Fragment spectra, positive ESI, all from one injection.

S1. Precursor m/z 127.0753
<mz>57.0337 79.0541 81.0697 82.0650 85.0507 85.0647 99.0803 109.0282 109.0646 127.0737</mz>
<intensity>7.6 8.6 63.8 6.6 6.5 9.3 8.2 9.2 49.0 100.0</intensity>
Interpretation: Composition C7H11O2+; not identified further. Retention time: 2.2 min.
Assigned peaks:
m/z 57.0337 C3H5O+ (C4H6O lost)
m/z 79.0541 C6H7+ (CH4O2 lost)
m/z 81.0697 C6H9+ (CH2O2 lost)
m/z 85.0647 C5H9O+ (C2H2O lost)
m/z 99.0803 C6H11O+ (CO lost)
m/z 109.0646 C7H9O+ (H2O lost)
m/z 127.0737 precursor

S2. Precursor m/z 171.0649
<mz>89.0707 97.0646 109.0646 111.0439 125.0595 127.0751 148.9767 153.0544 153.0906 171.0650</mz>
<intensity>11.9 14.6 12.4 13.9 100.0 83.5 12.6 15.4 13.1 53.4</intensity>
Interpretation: Likely formula C8H10O4 ([M+H]+, ion C8H11O4+). Retention time: 2.4 min.
Assigned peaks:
m/z 97.0646 C6H9O+ (C2H2O3 lost)
m/z 109.0646 C7H9O+ (CH2O3 lost)
m/z 111.0439 C6H7O2+ (C2H4O2 lost)
m/z 125.0595 C7H9O2+ (CH2O2 lost)
m/z 127.0751 C7H11O2+ (CO2 lost)
m/z 153.0544 C8H9O3+ (H2O lost)
m/z 171.0650 precursor
Candidates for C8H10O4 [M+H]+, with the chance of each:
Penicillic acid, C=C(C)C(=O)C(=CC(=O)O)OC (0.15)
5-hydroxy-4-methoxy-5-prop-1-en-2-ylfuran-2-one, C=C(C)C1(O)OC(=O)C=C1OC (0.06)
none of these (0.79)

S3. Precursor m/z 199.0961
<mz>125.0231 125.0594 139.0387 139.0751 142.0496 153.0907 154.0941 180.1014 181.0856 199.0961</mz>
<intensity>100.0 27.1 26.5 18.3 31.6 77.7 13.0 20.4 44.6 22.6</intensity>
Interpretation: Composition C10H15O4+; not identified further. Retention time: 2.4 min.
Assigned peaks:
m/z 125.0231 C6H5O3+ (C4H10O lost)
m/z 125.0594 C7H9O2+ (C3H6O2 lost)
m/z 139.0387 C7H7O3+ (C3H8O lost)
m/z 139.0751 C8H11O2+ (C2H4O2 lost)
m/z 153.0907 C9H13O2+ (CH2O2 lost)
m/z 181.0856 C10H13O3+ (H2O lost)
m/z 199.0961 precursor

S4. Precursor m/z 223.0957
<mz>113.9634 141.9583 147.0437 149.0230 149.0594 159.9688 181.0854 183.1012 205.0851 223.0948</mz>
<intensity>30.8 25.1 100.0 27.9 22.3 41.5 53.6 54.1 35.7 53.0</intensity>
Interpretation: Likely formula C12H14O4 ([M+H]+, ion C12H15O4+). Retention time: 2.2 min.
Assigned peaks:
m/z 147.0437 C9H7O2+ (C3H8O2 lost)
m/z 149.0230 C8H5O3+ (C4H10O lost)
m/z 149.0594 C9H9O2+ (C3H6O2 lost)
m/z 181.0854 C10H13O3+ (C2H2O lost)
m/z 205.0851 C12H13O3+ (H2O lost)
m/z 223.0948 precursor

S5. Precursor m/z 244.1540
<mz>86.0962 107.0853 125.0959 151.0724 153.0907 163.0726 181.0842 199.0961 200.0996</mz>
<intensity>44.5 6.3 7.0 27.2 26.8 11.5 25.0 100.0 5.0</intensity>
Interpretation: Composition C12H22NO4+; not identified further. Retention time: 2.4 min.
Assigned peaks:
m/z 107.0853 C8H11+
m/z 125.0959 C8H13O+
m/z 153.0907 C9H13O2+ (C3H9NO2 lost)
m/z 199.0961 C10H15O4+ (C2H7N lost)

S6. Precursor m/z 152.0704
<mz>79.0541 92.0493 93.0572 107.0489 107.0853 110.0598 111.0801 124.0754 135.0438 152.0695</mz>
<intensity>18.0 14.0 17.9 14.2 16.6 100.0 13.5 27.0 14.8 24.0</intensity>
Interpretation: Composition C8H10NO2+; not identified further. Retention time: 2.1 min.
Assigned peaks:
m/z 79.0541 C6H7+ (C2H3NO2 lost)
m/z 92.0493 C6H6N+ (C2H4O2 lost)
m/z 93.0572 C6H7N+•
m/z 107.0489 C7H7O+ (CH3NO lost)
m/z 110.0598 C6H8NO+ (C2H2O lost)
m/z 124.0754 C7H10NO+ (CO lost)
m/z 135.0438 C8H7O2+ (NH3 lost)
m/z 152.0695 precursor

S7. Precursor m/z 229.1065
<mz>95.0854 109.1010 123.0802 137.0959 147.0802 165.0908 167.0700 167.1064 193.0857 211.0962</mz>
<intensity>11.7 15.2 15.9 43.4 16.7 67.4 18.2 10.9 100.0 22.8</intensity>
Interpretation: Likely formula C11H16O5 ([M+H]+, ion C11H17O5+). Retention time: 2.2 min.
Assigned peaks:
m/z 95.0854 C7H11+
m/z 109.1010 C8H13+
m/z 123.0802 C8H11O+
m/z 137.0959 C9H13O+ (C2H4O4 lost)
m/z 147.0802 C10H11O+ (CH6O4 lost)
m/z 165.0908 C10H13O2+ (CH2O2 + H2O lost)
m/z 167.0700 C9H11O3+ (C2H6O2 lost)
m/z 167.1064 C10H15O2+ (CH2O3 lost)
m/z 193.0857 C11H13O3+ (2 H2O lost)
m/z 211.0962 C11H15O4+ (H2O lost)

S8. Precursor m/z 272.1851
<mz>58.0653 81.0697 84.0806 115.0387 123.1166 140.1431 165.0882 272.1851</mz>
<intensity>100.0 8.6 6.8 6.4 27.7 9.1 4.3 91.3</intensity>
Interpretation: Likely formula C14H25NO4 ([M+H]+, ion C14H26NO4+). Likely class: Fatty Acyls. Retention time: 2.4 min.
Assigned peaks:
m/z 58.0653 C3H8N+
m/z 81.0697 C6H9+
m/z 84.0806 C5H10N+
m/z 115.0387 C5H7O3+
m/z 123.1166 C9H15+
m/z 140.1431 C9H18N+
m/z 272.1851 precursor
Candidates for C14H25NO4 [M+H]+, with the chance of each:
COC(=O)CCC(=O)OC1CC(C)(C)NC(C)(C)C1 (0.25)
CC1(C)CC(OC(=O)CCCC(=O)O)CC(C)(C)N1 (0.23)
CC(CC(=O)OC1CC(C)(C)NC(C)(C)C1)C(=O)O (0.04)
none of these (0.48)

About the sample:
Source given for the study: Alternaria
MS platform: Q Exactive
Method: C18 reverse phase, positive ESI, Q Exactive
Material: fungal culture extract
Time: 3 weeks
Extract: ethyl acetate
Data set: Chemical and Genetic Fungal Diversity
